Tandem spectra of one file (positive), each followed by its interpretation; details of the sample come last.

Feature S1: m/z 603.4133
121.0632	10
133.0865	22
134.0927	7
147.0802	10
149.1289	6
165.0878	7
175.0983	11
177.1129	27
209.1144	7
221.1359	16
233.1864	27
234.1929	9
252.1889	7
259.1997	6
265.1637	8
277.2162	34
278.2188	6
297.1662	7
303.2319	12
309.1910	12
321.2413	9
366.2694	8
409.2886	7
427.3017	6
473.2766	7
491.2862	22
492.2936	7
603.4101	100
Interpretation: The ion is C32H59O10+. Another ion of the same compound would help confirm this. (p = 0.91). tR 408 s.

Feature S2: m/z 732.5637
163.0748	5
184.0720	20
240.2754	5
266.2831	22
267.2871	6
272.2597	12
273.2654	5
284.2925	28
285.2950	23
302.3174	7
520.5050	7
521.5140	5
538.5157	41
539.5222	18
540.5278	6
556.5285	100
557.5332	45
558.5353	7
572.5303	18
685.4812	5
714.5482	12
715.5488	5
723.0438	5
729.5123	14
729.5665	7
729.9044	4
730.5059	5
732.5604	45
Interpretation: Ion C40H78NO10+, likely [M+H]+ of C40H77NO10; structure open. (p = 0.95). tR 705 s.
Candidates for C40H77NO10 [M+H]+, with the chance of each: CCCCCCCCCCCCCCCC(O)C(COC1OC(C(=O)O)C(O)C(O)C1O)NC(=O)C(O)CCCCCCCCCCCCCC (in silico): 0.22; none of these: 0.78

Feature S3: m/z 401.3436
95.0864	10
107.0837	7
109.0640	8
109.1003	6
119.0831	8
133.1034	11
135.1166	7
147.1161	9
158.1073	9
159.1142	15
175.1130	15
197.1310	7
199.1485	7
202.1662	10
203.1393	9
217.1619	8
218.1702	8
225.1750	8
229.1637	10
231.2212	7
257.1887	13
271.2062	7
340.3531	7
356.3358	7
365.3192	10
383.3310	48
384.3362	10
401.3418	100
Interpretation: The ion is C27H45O2+. (p = 0.96). tR 688 s.
Candidates for C27H44O2 [M+H]+, with the chance of each: alfacalcidol, C=C1C(=CC=C2CCCC3(C)C2CCC3C(C)CCCC(C)C)CC(O)CC1O: 0.10; 7-Oxocholesterol, CC(C)CCCC(C)C1CCC2C3C(=O)C=C4CC(O)CCC4(C)C3CCC12C: 0.04; none of these: 0.86

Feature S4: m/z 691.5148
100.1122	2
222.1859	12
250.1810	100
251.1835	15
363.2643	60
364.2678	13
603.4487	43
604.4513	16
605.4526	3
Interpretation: Ion C37H67N6O6+, likely [M+H]+ of C37H66N6O6; structure open. (p = 0.96). tR 329 s.
Candidates for C37H66N6O6 [M+H]+, with the chance of each: Almiramide D, C#CCCCCC(C)C(=O)N(C)C(C(=O)N(C)C(C(=O)NC(C(=O)N(C)C(C(=O)NC(C)C(N)=O)C(C)CC)C(C)CC)C(C)C)C(C)C: 0.53; none of these: 0.47

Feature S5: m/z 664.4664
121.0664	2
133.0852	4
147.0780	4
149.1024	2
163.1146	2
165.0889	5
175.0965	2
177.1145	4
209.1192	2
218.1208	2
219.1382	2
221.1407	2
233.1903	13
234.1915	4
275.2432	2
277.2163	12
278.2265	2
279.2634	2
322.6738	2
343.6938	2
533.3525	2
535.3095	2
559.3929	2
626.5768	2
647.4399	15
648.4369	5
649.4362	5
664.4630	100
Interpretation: The ion is C34H66NO11+. (p = 0.99). tR 407 s.

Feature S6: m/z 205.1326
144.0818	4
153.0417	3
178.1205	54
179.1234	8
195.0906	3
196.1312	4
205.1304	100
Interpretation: The ion is C10H18N2NaO+. (p = 0.94). tR 223 s.

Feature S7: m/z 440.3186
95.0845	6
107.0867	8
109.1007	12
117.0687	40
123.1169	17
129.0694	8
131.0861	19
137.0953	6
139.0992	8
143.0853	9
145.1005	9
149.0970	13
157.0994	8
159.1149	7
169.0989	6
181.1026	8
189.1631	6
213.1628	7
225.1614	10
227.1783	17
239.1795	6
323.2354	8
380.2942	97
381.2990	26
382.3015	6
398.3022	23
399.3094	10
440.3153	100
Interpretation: Peaks explained: 380.2942 C26H38NO+, 117.0687 C9H9+. The ion is C28H42NO3+. (p = 0.96). tR 588 s.

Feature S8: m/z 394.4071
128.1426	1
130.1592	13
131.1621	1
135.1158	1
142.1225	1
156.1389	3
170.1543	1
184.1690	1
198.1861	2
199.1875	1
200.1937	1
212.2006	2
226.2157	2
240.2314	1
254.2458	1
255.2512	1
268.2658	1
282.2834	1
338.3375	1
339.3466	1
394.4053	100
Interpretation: Fragment formulas: 156.1389 C9H18NO+, 130.1592 C8H20N+. Ion C26H52NO+, likely [M+H]+ of C26H51NO; structure open. (p = 0.98). tR 769 s.
Candidates for C26H51NO [M+H]+, with the chance of each: N-octyloctadec-9-enamide, CCCCCCCCC=CCCCCCCCC(=O)NCCCCCCCC: 0.47; N,N-dibutyloctadec-9-enamide, CCCCCCCCC=CCCCCCCCC(=O)N(CCCC)CCCC: 0.14; none of these: 0.39

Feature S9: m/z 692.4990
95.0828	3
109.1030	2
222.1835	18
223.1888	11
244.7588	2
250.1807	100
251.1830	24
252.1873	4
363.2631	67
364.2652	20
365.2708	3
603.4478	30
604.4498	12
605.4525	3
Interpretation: Ion C37H66N5O7+, likely [M+H]+ of C37H65N5O7; structure open. Class: Carboxylic acids and derivatives. (p = 0.92). tR 371 s.
Candidates for C37H65N5O7 [M+H]+, with the chance of each: C#CCCCCC(C)C(=O)N(C)C(C(=O)N(C)C(C(=O)NC(C(=O)N(C)C(C(=O)NC(C)C(=O)O)C(C)CC)C(C)CC)C(C)C)C(C)C (in silico): 0.22; none of these: 0.78

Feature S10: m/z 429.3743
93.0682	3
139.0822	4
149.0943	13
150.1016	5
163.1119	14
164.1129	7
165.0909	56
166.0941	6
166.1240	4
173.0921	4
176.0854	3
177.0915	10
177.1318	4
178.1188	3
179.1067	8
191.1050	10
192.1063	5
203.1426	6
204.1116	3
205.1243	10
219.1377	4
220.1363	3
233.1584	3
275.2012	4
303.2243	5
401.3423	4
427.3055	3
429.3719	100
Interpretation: The ion is C29H49O2+. (p = 0.92). tR 752 s.

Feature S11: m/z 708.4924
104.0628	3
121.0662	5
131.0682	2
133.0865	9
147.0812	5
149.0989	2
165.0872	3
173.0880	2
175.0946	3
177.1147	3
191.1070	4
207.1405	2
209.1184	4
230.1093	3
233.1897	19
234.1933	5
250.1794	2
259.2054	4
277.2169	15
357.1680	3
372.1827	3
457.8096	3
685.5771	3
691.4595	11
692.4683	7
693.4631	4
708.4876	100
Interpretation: Main product ions: 691.4595 C36H67O12+, 277.2169 C18H29O2+, 233.1897 C16H25O+, 147.0812 C10H11O+, 133.0865 C6H13O3+, 121.0662 C8H9O+. The ion is C36H70NO12+. (p = 0.98). tR 405 s.

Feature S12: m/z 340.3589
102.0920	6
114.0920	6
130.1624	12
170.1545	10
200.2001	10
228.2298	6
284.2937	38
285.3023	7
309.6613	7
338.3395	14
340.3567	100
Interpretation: Ion C22H46NO+, likely [M+H]+ of C22H45NO; structure open. Class: Fatty Acyls. (p = 0.95). tR 712 s.
Candidates for C22H45NO [M+H]+, with the chance of each: N,N-dibutyltetradecanamide, CCCCCCCCCCCCCC(=O)N(CCCC)CCCC: 0.30; none of these: 0.70

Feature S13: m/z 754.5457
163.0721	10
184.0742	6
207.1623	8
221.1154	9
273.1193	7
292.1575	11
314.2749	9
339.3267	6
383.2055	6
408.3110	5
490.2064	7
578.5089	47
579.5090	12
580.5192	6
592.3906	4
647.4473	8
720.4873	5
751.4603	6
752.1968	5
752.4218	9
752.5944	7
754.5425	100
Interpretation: Ion C40H77NNaO10+, likely [M+Na]+ of C40H77NO10; structure open. Another ion of the same compound would help confirm this. (p = 0.92). tR 706 s.

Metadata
Source: Cyanobacteria
Acquired on: maXis
Preparation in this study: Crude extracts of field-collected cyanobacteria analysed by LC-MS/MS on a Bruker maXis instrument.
Sample metadata: material: field-collected marine cyanobacteria crude extract; method: maXis LC-MS/MS
Project: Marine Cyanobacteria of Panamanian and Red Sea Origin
